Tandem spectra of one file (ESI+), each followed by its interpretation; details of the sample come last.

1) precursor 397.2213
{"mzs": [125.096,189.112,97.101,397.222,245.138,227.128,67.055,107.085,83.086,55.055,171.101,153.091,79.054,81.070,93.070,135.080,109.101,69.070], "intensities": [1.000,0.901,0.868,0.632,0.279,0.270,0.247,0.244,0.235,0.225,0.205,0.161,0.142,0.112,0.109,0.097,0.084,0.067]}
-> Composition C21H33O7+; not identified further. Another ion of the same compound would help confirm this. Estimated probability 0.91. Eluted at 8.9 min.
Peaks:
- 55.055: C4H7+
- 67.055: C5H7+
- 69.070: C5H9+
- 79.054: C6H7+
- 81.070: C6H9+
- 83.086: C6H11+
- 93.070: C7H9+
- 97.101: C7H13+
- 107.085: C8H11+
- 109.101: C8H13+
- 125.096: C8H13O+
- 135.080: C9H11O+
- 153.091: C9H13O2+
- 171.101: C9H15O3+
- 189.112: C9H17O4+
- 227.128: C12H19O4+ (loss of C9H14O3)
- 245.138: C12H21O5+ (loss of C9H12O2)
- 397.222: precursor

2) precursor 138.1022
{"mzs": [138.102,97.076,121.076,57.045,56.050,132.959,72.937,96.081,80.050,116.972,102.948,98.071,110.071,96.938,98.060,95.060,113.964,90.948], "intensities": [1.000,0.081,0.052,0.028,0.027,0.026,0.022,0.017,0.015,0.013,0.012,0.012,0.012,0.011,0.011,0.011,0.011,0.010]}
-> Composition C7H12N3+; not identified further. Estimated probability 1.00. Eluted at 11.8 min.
Peaks:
- 56.050: C3H6N+ (loss of C4H6N2)
- 57.045: C2H5N2+ (loss of C5H7N)
- 80.050: C5H6N+ (loss of C2H6N2)
- 95.060: C5H7N2+ (loss of C2H5N)
- 96.081: C6H10N+ (loss of CH2N2)
- 97.076: C5H9N2+ (loss of C2H3N)
- 98.071: C4H8N3+ (loss of C3H4)
- 110.071: C5H8N3+ (loss of C2H4)
- 121.076: C7H9N2+ (loss of NH3)
- 138.102: precursor

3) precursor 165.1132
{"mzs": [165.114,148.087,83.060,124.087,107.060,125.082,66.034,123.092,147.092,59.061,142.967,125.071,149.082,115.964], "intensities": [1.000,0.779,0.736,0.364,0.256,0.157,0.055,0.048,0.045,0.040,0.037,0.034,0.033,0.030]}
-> Composition C8H13N4+; not identified further. Estimated probability 1.00. Eluted at 11.8 min.
Peaks:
- 59.061: C2H7N2+ (loss of C6H6N2)
- 66.034: C4H4N+ (loss of C4H9N3)
- 83.060: C4H7N2+ (loss of C4H6N2)
- 107.060: C6H7N2+ (loss of C2H6N2)
- 123.092: C7H11N2+ (loss of CH2N2)
- 124.087: C6H10N3+ (loss of C2H3N)
- 125.082: C5H9N4+ (loss of C3H4)
- 148.087: C8H10N3+ (loss of NH3)
- 149.082: C7H9N4+ (loss of CH4)
- 165.114: precursor

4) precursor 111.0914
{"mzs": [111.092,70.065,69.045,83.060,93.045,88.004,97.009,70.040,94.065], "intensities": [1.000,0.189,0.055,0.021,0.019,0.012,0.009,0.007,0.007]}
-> Composition C6H11N2+; not identified further. Estimated probability 1.00. Eluted at 11.8 min.
Peaks:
- 69.045: C3H5N2+ (loss of C3H6)
- 70.065: C4H8N+ (loss of C2H3N)
- 83.060: C4H7N2+ (loss of C2H4)
- 111.092: precursor

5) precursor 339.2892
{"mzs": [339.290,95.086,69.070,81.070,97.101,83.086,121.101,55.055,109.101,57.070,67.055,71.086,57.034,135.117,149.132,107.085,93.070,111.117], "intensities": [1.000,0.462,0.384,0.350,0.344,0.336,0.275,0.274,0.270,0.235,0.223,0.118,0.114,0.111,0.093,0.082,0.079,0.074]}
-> C21H39O3+; most likely C21H40O4 as [M+H-H2O]+. No structure assigned. Class: Glycerolipids. Estimated probability 0.97. Eluted at 8.6 min.
Peaks:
- 55.055: C4H7+
- 57.034: C3H5O+
- 57.070: C4H9+
- 67.055: C5H7+
- 69.070: C5H9+
- 71.086: C5H11+
- 81.070: C6H9+
- 83.086: C6H11+
- 93.070: C7H9+
- 95.086: C7H11+
- 97.101: C7H13+
- 107.085: C8H11+
- 109.101: C8H13+
- 111.117: C8H15+
- 121.101: C9H13+
- 135.117: C10H15+
- 149.132: C11H17+ (loss of C10H22O3)
- 339.290: precursor

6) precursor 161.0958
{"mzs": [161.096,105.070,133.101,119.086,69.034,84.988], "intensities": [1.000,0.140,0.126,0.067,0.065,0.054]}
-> Composition C11H13O+; not identified further. Estimated probability 0.99. Eluted at 9.6 min.
Peaks:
- 69.034: C4H5O+ (loss of C7H8)
- 105.070: C8H9+ (loss of C3H4O)
- 119.086: C9H11+ (loss of C2H2O)
- 133.101: C10H13+ (loss of CO)
- 161.096: precursor
Chance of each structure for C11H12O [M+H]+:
- 0.37 bicyclo[4.4.1]undeca-3,7,9-trien-2-one, O=C1C=CCC2C=CC=CC1C2
- 0.20 1-(2,7-dimethylcyclohepta-1,3,5,6-tetraen-1-yl)ethanone, CC(=O)C1=C(C)C=CC=C=C1C
- 0.17 2,3-dimethyltricyclo[3.3.1.02,8]nona-3,6-dien-9-one, CC1=CC2C=CC3C(C2=O)C13C
- 0.26 other

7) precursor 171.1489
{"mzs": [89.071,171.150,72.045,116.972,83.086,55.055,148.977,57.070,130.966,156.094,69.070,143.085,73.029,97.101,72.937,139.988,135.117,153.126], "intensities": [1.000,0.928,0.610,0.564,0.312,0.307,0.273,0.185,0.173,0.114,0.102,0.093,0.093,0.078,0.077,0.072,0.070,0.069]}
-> C9H19N2O+; most likely C9H18N2O as [M+H]+. No structure assigned. Estimated probability 0.94. Eluted at 8.0 min.
Peaks:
- 55.055: C4H7+ (loss of C5H12N2O)
- 57.070: C4H9+ (loss of C5H10N2O)
- 69.070: C5H9+ (loss of C4H10N2O)
- 72.045: C3H6NO+ (loss of C6H13N)
- 83.086: C6H11+ (loss of C3H8N2O)
- 89.071: C3H9N2O+ (loss of C6H10)
- 97.101: C7H13+ (loss of C2H6N2O)
- 171.150: precursor
Chance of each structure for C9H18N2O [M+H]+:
- 0.45 3-Cyclohexyl-1,1-dimethylurea, CN(C)C(=O)NC1CCCCC1
- 0.55 other

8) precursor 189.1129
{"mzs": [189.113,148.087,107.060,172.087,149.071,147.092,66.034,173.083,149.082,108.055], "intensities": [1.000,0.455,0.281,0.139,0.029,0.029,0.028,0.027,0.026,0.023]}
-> Composition C10H13N4+; not identified further. Possibly formed in the source. Estimated probability 1.00. Eluted at 11.8 min.
Peaks:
- 66.034: C4H4N+ (loss of C6H9N3)
- 107.060: C6H7N2+ (loss of C4H6N2)
- 108.055: C5H6N3+ (loss of C5H7N)
- 147.092: C9H11N2+ (loss of CH2N2)
- 148.087: C8H10N3+ (loss of C2H3N)
- 149.082: C7H9N4+ (loss of C3H4)
- 172.087: C10H10N3+ (loss of NH3)
- 173.083: C9H9N4+ (loss of CH4)
- 189.113: precursor

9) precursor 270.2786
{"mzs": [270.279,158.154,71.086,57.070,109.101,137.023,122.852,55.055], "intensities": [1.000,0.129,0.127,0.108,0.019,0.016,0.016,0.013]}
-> C17H36NO+; most likely C17H35NO as [M+H]+. No structure assigned. Estimated probability 0.97. Eluted at 7.9 min.
Peaks:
- 55.055: C4H7+
- 57.070: C4H9+
- 71.086: C5H11+ (loss of C12H25NO)
- 109.101: C8H13+ (loss of C9H23NO)
- 158.154: C9H20NO+ (loss of C8H16)
- 270.279: precursor
Chance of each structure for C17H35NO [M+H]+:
- 0.28 N,N-bis(2-ethylhexyl)formamide, CCCCC(CC)CN(C=O)CC(CC)CCCC
- 0.06 N,N-dioctylformamide, CCCCCCCCN(C=O)CCCCCCCC
- 0.04 N-octylnonanamide, CCCCCCCCNC(=O)CCCCCCCC
- 0.62 other

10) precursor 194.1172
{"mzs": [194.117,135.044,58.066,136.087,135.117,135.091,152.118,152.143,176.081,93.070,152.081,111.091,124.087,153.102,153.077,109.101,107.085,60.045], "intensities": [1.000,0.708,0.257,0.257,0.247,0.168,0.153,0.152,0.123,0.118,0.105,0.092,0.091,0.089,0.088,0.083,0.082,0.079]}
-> Composition C11H16NO2+; not identified further. Estimated probability 1.00. Eluted at 11.8 min.
Peaks:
- 58.066: C3H8N+ (loss of C8H8O2)
- 60.045: C2H6NO+ (loss of C9H10O)
- 93.070: C7H9+ (loss of C4H7NO2)
- 107.085: C8H11+ (loss of C3H5NO2)
- 109.101: C8H13+ (loss of C3H3NO2)
- 135.044: C8H7O2+ (loss of C3H9N)
- 135.117: C10H15+ (loss of CHNO2)
- 194.117: precursor
Chance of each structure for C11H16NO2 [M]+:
- 0.38 (4-carboxyphenyl)methyl-trimethylazanium, C[N+](C)(C)Cc1ccc(C(=O)O)cc1
- 0.62 other

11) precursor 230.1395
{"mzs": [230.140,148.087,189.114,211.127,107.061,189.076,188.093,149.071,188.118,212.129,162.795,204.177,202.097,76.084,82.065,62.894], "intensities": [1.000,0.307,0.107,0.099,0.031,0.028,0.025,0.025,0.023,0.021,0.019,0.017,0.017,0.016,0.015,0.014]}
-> Composition C12H16N5+; not identified further. Class: Diazines. Estimated probability 0.99. Eluted at 11.7 min.
Peaks:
- 82.065: C5H8N+ (loss of C7H8N4)
- 107.061: C6H7N2+ (loss of C6H9N3)
- 148.087: C8H10N3+ (loss of C4H6N2)
- 188.093: C9H10N5+ (loss of C3H6)
- 188.118: C11H14N3+ (loss of CH2N2)
- 189.114: C10H13N4+ (loss of C2H3N)
- 230.140: precursor

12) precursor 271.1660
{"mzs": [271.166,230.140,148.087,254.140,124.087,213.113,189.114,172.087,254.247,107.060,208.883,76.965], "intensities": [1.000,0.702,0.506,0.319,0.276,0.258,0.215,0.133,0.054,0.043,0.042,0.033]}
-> Ion formula probably C14H19N6+. Estimated probability 0.58. Eluted at 11.8 min.
Peaks:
- 107.060: C6H7N2+ (loss of C8H12N4)
- 124.087: C6H10N3+ (loss of C8H9N3)
- 148.087: C8H10N3+ (loss of C6H9N3)
- 172.087: C10H10N3+ (loss of C4H9N3)
- 189.114: C10H13N4+ (loss of C4H6N2)
- 213.113: C12H13N4+ (loss of C2H6N2)
- 230.140: C12H16N5+ (loss of C2H3N)
- 254.140: C14H16N5+ (loss of NH3)
- 271.166: precursor

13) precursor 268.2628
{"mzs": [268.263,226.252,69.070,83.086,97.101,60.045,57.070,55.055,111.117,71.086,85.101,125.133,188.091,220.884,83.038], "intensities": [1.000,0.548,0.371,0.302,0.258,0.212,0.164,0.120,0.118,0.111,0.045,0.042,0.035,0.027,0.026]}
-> Composition C17H34NO+; not identified further. Estimated probability 1.00. Eluted at 11.8 min.
Peaks:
- 55.055: C4H7+
- 57.070: C4H9+
- 60.045: C2H6NO+
- 69.070: C5H9+ (loss of C12H25NO)
- 71.086: C5H11+ (loss of C12H23NO)
- 83.086: C6H11+ (loss of C11H23NO)
- 85.101: C6H13+ (loss of C11H21NO)
- 97.101: C7H13+ (loss of C10H21NO)
- 111.117: C8H15+ (loss of C9H19NO)
- 125.133: C9H17+ (loss of C8H17NO)
- 226.252: C15H32N+ (loss of C2H2O)
- 268.263: precursor

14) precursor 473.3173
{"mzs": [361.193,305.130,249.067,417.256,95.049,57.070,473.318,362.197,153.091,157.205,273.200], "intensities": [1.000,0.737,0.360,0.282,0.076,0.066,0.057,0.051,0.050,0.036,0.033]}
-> C29H46O3P+; most likely C29H45O3P as [M+H]+. No structure assigned. Class: Benzene and substituted derivatives. Estimated probability 0.92. Eluted at 9.1 min.
Peaks:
- 57.070: C4H9+
- 249.067: C13H14O3P+
- 305.130: C17H22O3P+ (loss of C12H24)
- 361.193: C21H30O3P+ (loss of C8H16)
- 417.256: C25H38O3P+ (loss of C4H8)
- 473.318: precursor
Chance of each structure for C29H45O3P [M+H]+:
- 0.25 CC(C)(C)c1ccc(OP(C)(=O)Oc2ccc(C(C)(C)C)cc2C(C)(C)C)c(C(C)(C)C)c1
- 0.14 bis(2,4-ditert-butylphenyl) methyl phosphite, COP(Oc1ccc(C(C)(C)C)cc1C(C)(C)C)Oc1ccc(C(C)(C)C)cc1C(C)(C)C
- 0.11 Cc1cc(C(C)(C)C)c(OP(O)Oc2ccc(C(C)(C)C)cc2C(C)(C)C)c(C(C)(C)C)c1
- 0.50 other

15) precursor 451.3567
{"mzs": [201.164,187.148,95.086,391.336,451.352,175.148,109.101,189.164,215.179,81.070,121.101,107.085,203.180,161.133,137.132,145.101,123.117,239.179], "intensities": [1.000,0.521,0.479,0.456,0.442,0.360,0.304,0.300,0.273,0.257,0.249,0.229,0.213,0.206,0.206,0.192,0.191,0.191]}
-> methyl betulonate, C31H48O3, [M+H-H2O]+, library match (level 2). SMILES C=C(C)C1CCC2(C(=O)OC)CCC3(C)C(CCC4C5(C)CCC(=O)C(C)(C)C5CCC43C)C12. (Lipids and lipid-like molecules > Prenol lipids). Eluted at 8.7 min.
Peaks:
- 81.070: C6H9+
- 95.086: C7H11+
- 107.085: C8H11+
- 109.101: C8H13+
- 121.101: C9H13+
- 123.117: C9H15+
- 137.132: C10H17+
- 145.101: C11H13+
- 161.133: C12H17+
- 175.148: C13H19+
- 187.148: C14H19+
- 189.164: C14H21+
- 201.164: C15H21+
- 203.180: C15H23+
- 215.179: C16H23+
- 239.179: C18H23+
- 391.336: C29H43+ (loss of C2H4O2)
- 451.352: precursor

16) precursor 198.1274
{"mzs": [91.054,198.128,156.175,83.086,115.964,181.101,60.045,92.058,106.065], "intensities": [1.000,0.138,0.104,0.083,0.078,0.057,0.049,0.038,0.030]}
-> Composition C14H16N+; not identified further. Class: Benzene and substituted derivatives. Estimated probability 1.00. Eluted at 11.8 min.
Peaks:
- 83.086: C6H11+ (loss of C8H5N)
- 91.054: C7H7+ (loss of C7H9N)
- 181.101: C14H13+ (loss of NH3)
- 198.128: precursor

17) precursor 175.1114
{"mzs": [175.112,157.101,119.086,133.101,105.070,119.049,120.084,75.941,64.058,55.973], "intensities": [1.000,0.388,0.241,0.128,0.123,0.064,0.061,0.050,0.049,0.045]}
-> Composition C12H15O+; not identified further. Estimated probability 1.00. Eluted at 9.7 min.
Peaks:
- 105.070: C8H9+ (loss of C4H6O)
- 119.049: C8H7O+ (loss of C4H8)
- 119.086: C9H11+ (loss of C3H4O)
- 133.101: C10H13+ (loss of C2H2O)
- 157.101: C12H13+ (loss of H2O)
- 175.112: precursor

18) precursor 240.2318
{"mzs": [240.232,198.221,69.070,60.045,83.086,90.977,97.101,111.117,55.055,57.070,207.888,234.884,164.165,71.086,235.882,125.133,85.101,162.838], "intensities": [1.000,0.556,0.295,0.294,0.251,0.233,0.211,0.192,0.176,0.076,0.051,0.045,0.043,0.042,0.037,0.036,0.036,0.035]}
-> Composition C15H30NO+; not identified further. Estimated probability 1.00. Eluted at 11.8 min.
Peaks:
- 55.055: C4H7+ (loss of C11H23NO)
- 57.070: C4H9+ (loss of C11H21NO)
- 60.045: C2H6NO+ (loss of C13H24)
- 69.070: C5H9+ (loss of C10H21NO)
- 71.086: C5H11+ (loss of C10H19NO)
- 83.086: C6H11+ (loss of C9H19NO)
- 85.101: C6H13+ (loss of C9H17NO)
- 97.101: C7H13+ (loss of C8H17NO)
- 111.117: C8H15+ (loss of C7H15NO)
- 125.133: C9H17+ (loss of C6H13NO)
- 198.221: C13H28N+ (loss of C2H2O)
- 240.232: precursor

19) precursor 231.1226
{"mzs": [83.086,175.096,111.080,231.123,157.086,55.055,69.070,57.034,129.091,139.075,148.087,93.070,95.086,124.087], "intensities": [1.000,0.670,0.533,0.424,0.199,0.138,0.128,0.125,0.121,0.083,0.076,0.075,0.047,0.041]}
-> Composition C11H19O5+; not identified further. Estimated probability 0.99. Eluted at 8.2 min.
Peaks:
- 55.055: C4H7+ (loss of C7H12O5)
- 57.034: C3H5O+ (loss of C8H14O4)
- 69.070: C5H9+ (loss of C6H10O5)
- 83.086: C6H11+ (loss of C5H8O5)
- 93.070: C7H9+ (loss of C4H10O5)
- 95.086: C7H11+ (loss of C4H8O5)
- 111.080: C7H11O+ (loss of C4H8O4)
- 129.091: C7H13O2+ (loss of C4H6O3)
- 139.075: C8H11O2+ (loss of C3H8O3)
- 157.086: C8H13O3+ (loss of C3H6O2)
- 175.096: C8H15O4+ (loss of C3H4O)
- 231.123: precursor
Chance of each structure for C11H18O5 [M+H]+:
- 0.24 8-(oxiran-2-ylmethoxy)-8-oxooctanoic acid, O=C(O)CCCCCCC(=O)OCC1CO1
- 0.03 O=C1CCCCCCC(=O)OC(CO)CO1 (in silico)
- 0.73 other

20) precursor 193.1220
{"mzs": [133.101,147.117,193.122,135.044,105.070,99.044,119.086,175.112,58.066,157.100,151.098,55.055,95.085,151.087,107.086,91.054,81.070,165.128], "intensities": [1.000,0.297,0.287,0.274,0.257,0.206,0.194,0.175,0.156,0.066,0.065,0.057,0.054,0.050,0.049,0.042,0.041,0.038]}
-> Composition C12H17O2+; not identified further. Estimated probability 1.00. Eluted at 9.0 min.
Peaks:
- 55.055: C4H7+ (loss of C8H10O2)
- 81.070: C6H9+ (loss of C6H8O2)
- 91.054: C7H7+ (loss of C5H10O2)
- 95.085: C7H11+ (loss of C5H6O2)
- 99.044: C5H7O2+ (loss of C7H10)
- 105.070: C8H9+ (loss of C4H8O2)
- 107.086: C8H11+ (loss of C4H6O2)
- 119.086: C9H11+ (loss of C3H6O2)
- 133.101: C10H13+ (loss of C2H4O2)
- 135.044: C8H7O2+ (loss of C4H10)
- 147.117: C11H15+ (loss of CH2O2)
- 157.100: C12H13+ (loss of 2 H2O)
- 175.112: C12H15O+ (loss of H2O)
- 193.122: precursor

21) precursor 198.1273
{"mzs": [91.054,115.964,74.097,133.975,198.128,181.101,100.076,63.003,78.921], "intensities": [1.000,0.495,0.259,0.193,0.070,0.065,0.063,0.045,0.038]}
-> Composition C14H16N+; not identified further. Class: Benzene and substituted derivatives. Estimated probability 0.97. Eluted at 9.0 min.
Peaks:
- 91.054: C7H7+ (loss of C7H9N)
- 181.101: C14H13+ (loss of NH3)
- 198.128: precursor

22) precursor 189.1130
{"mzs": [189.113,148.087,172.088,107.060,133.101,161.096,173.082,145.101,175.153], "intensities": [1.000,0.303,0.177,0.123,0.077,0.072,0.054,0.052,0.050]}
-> Composition C10H13N4+; not identified further. Estimated probability 1.00. Eluted at 8.8 min.
Peaks:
- 107.060: C6H7N2+ (loss of C4H6N2)
- 148.087: C8H10N3+ (loss of C2H3N)
- 172.088: C10H10N3+ (loss of NH3)
- 173.082: C9H9N4+ (loss of CH4)
- 189.113: precursor

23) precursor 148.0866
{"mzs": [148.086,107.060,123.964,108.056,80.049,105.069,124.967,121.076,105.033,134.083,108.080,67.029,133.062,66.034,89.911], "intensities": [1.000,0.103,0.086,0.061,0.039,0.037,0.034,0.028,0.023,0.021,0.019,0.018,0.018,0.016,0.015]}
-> Composition C8H10N3+; not identified further. Possibly formed in the source. Estimated probability 1.00. Eluted at 11.7 min.
Peaks:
- 66.034: C4H4N+ (loss of C4H6N2)
- 67.029: C3H3N2+ (loss of C5H7N)
- 80.049: C5H6N+ (loss of C3H4N2)
- 107.060: C6H7N2+ (loss of C2H3N)
- 108.056: C5H6N3+ (loss of C3H4)
- 108.080: C7H10N+ (loss of CN2)
- 121.076: C7H9N2+ (loss of HCN)
- 148.086: precursor

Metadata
Organism: Homo sapiens
MS platform: Q Exactive
Study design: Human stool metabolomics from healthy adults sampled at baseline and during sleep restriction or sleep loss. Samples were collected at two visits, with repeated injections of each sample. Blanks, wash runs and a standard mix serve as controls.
Sample: time: visit 2; treatment: sleep restriction/sleep loss; material: stool; extract: ethanol-water (9:1); method: C18 reverse phase, positive mode, Q Exactive
Title: ONR Primary - Stool
MassIVE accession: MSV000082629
